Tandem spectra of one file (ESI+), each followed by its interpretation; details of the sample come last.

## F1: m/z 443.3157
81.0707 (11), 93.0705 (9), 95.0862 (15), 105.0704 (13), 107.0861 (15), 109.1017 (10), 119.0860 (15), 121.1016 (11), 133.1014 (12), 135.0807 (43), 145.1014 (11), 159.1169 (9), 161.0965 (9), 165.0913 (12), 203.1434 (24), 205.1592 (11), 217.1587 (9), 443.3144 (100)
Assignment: Composition C28H43O4+; not identified further. Confidence 0.93. Energy setting: 27.5.
Peak assignments: 443.3144 C28H43O4+ precursor | 217.1587 C15H21O+ | 205.1592 C14H21O+ | 203.1434 C14H19O+ | 165.0913 C10H13O2+ | 161.0965 C11H13O+ | 159.1169 C12H15+ | 145.1014 C11H13+ | 135.0807 C9H11O+ | 133.1014 C10H13+ | 121.1016 C9H13+ | 119.0860 C9H11+ | 109.1017 C8H13+ | 107.0861 C8H11+ | 105.0704 C8H9+ | 95.0862 C7H11+ | 93.0705 C7H9+ | 81.0707 C6H9+

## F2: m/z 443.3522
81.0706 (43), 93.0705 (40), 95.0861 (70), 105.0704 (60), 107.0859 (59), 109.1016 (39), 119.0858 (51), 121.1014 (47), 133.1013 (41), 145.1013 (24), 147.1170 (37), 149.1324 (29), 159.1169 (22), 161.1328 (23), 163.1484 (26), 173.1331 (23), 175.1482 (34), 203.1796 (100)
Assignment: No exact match. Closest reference: Protopanaxatriol, CC(C)=CCCC(C)(O)C1CCC2(C)C1C(O)CC1C3(C)CCC(O)C(C)(C)C3C(O)CC12C ([M+H-2H2O]+ 441.3727), shifted by +1.9793 (+O -CH2). Ion formula C29H47O3+. The scaffold is a hypothesis. Energy setting: 27.5.
Peak assignments: 203.1796 C15H23+ | 175.1482 C13H19+ | 173.1331 C13H17+ | 163.1484 C12H19+ | 161.1328 C12H17+ | 159.1169 C12H15+ | 149.1324 C11H17+ | 147.1170 C11H15+ | 145.1013 C11H13+ | 133.1013 C10H13+ | 121.1014 C9H13+ | 119.0858 C9H11+ | 109.1016 C8H13+ | 107.0859 C8H11+ | 105.0704 C8H9+ | 95.0861 C7H11+ | 93.0705 C7H9+ | 81.0706 C6H9+

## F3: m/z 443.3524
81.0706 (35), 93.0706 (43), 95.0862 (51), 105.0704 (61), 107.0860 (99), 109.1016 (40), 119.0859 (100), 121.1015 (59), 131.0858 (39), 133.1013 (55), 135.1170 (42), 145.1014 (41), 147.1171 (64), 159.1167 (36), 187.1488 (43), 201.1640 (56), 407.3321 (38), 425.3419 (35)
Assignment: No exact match. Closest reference: Asiatic Acid, CC1CCC2(C(=O)O)CCC3(C)C(=CCC4C5(C)CC(O)C(O)C(C)(CO)C5CCC43C)C2C1C ([M+H-H2O]+ 471.3469), shifted by -27.9949 (-CO). That gives C29H47O3+. The scaffold is a hypothesis. Energy setting: 27.5.
Peak assignments: 425.3419 C29H45O2+ (loss of H2O) | 407.3321 C29H43O+ (loss of 2 H2O) | 201.1640 C15H21+ | 187.1488 C14H19+ | 159.1167 C12H15+ | 147.1171 C11H15+ | 145.1014 C11H13+ | 135.1170 C10H15+ | 133.1013 C10H13+ | 131.0858 C10H11+ | 121.1015 C9H13+ | 119.0859 C9H11+ | 109.1016 C8H13+ | 107.0860 C8H11+ | 105.0704 C8H9+ | 95.0862 C7H11+ | 93.0706 C7H9+ | 81.0706 C6H9+

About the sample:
Species named by the depositors: Perilla frutescens
Mass spectrometer: Q Exactive
Study: Reference metabolome of Perilla frutescens, several tissues, redundant spectra removed
